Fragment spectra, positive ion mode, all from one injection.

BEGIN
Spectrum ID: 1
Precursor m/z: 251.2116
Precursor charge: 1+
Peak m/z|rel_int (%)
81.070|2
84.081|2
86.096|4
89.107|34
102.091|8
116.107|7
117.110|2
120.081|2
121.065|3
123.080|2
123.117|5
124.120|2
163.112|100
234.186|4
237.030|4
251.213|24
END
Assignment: Likely formula C15H26N2O ([M+H]+, ion C15H27N2O+). Confidence 0.90. Eluted at 1.9 min.
Peak assignments: m/z 89.107 C4H13N2+; m/z 102.091 C5H12NO+; m/z 116.107 C6H14NO+; m/z 123.117 C9H15+; m/z 163.112 C11H15O+ (loss of C4H12N2); m/z 251.213 C15H27N2O+ (precursor)

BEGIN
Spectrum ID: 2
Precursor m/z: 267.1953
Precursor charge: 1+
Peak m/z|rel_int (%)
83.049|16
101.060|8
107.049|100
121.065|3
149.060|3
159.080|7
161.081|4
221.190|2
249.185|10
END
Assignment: Composition C16H27O3+; not identified further. Confidence 0.98. Eluted at 4.2 min.
Peak assignments: m/z 83.049 C5H7O+; m/z 101.060 C5H9O2+; m/z 107.049 C7H7O+; m/z 249.185 C16H25O2+ (loss of H2O)

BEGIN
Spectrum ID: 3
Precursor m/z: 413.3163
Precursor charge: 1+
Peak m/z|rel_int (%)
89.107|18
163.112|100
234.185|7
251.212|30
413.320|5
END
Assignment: Likely formula C26H40N2O2 ([M+H]+, ion C26H41N2O2+). Likely class: Benzene and substituted derivatives. Confidence 1.00. Eluted at 2.9 min.
Peak assignments: m/z 89.107 C4H13N2+; m/z 163.112 C11H15O+; m/z 234.185 C15H24NO+; m/z 251.212 C15H27N2O+; m/z 413.320 C26H41N2O2+ (precursor)

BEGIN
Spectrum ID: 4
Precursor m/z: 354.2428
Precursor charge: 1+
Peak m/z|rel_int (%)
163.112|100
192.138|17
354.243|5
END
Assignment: Composition C23H32NO2+; not identified further. Confidence 0.96. Eluted at 6.8 min.
Peak assignments: m/z 163.112 C11H15O+; m/z 192.138 C12H18NO+; m/z 354.243 C23H32NO2+ (precursor)

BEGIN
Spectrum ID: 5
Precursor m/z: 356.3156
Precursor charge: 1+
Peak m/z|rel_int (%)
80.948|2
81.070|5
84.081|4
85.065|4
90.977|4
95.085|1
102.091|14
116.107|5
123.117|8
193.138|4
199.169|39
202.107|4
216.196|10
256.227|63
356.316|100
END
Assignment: Likely formula C21H41NO3 ([M+H]+, ion C21H42NO3+). Likely class: Fatty Acyls. Confidence 0.95. Eluted at 4.0 min.
Peak assignments: m/z 81.070 C6H9+; m/z 84.081 C5H10N+; m/z 85.065 C5H9O+; m/z 102.091 C5H12NO+; m/z 116.107 C6H14NO+; m/z 123.117 C9H15+; m/z 199.169 C12H23O2+; m/z 216.196 C12H26NO2+; m/z 256.227 C15H30NO2+; m/z 356.316 C21H42NO3+ (precursor)
Ranked candidates for C21H41NO3 [M+H]+: CCCCCCCCCC(=O)OCCN1C(C)(C)CC(O)CC1(C)C (in silico): 0.14; CC1CC(OCC(O)CN2C(C)(C)CC(O)CC2(C)C)CC(C)(C)C1: 0.05; none of these: 0.81

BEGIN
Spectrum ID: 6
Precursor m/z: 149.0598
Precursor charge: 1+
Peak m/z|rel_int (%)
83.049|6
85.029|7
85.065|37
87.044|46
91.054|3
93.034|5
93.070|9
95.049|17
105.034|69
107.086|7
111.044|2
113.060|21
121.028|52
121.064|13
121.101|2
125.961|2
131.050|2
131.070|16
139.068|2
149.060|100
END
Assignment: Best ion formula, uncertain: C9H9O2+. Confidence 0.81. Eluted at 2.7 min.
Peak assignments: m/z 83.049 C5H7O+ (loss of C4H2O); m/z 85.029 C4H5O2+ (loss of C5H4); m/z 93.034 C6H5O+ (loss of C3H4O); m/z 93.070 C7H9+ (loss of C2O2); m/z 95.049 C6H7O+ (loss of C3H2O); m/z 105.034 C7H5O+ (loss of C2H4O); m/z 121.028 C7H5O2+ (loss of C2H4); m/z 121.064 C8H9O+ (loss of CO); m/z 149.060 C9H9O2+ (precursor)

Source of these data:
Sample origin: Homo sapiens
Mass spectrometer: Q Exactive
Material: tooth powder
Extract: methanol-water (1:1)
Clinical group: no disease reported
Method: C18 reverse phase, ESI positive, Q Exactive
Project: phase2 1000 teeth
